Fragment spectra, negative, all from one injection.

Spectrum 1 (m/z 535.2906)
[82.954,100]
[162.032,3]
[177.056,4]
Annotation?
Unassigned. CE 27.5.

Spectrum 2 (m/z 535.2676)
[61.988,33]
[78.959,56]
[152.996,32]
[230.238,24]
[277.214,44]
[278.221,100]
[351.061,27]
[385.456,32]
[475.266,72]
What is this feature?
Not annotated. CE 27.5.

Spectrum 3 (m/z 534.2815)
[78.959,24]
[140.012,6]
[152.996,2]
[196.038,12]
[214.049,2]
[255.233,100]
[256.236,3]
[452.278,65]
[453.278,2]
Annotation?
No confident match or formula. CE 27.5.

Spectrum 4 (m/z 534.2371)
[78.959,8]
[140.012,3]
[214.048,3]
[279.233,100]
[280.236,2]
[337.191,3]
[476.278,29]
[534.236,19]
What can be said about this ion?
No confident match or formula. CE 27.5.

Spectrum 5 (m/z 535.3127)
[55.019,1]
[57.034,1]
[59.014,50] "C2H3O2-"
[61.988,5]
[71.014,9] "C3H3O2-"
[73.030,5] "C3H5O2-"
[80.917,5]
[82.954,1]
[83.014,3] "C4H3O2-"
[85.029,7] "C4H5O2-"
[89.024,2]
[99.009,2] "C4H3O3-"
[101.024,11] "C4H5O3-"
[111.009,2]
[113.025,5] "C5H5O3-"
[116.929,3]
[123.082,1]
[161.045,1]
[277.217,2] "C18H29O2-"
[295.228,2]
[335.222,1]
[439.270,1]
[457.279,3]
[475.289,4]
[535.312,100] "C26H47O11- precursor"
Which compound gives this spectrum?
C26H47O11-; most likely C26H48O11 as [M-H]-. No structure assigned. Estimated probability 0.94. CE 27.5.

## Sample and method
Organism listed for the study: Sagittaria trifolia
MS platform: Q Exactive
Study: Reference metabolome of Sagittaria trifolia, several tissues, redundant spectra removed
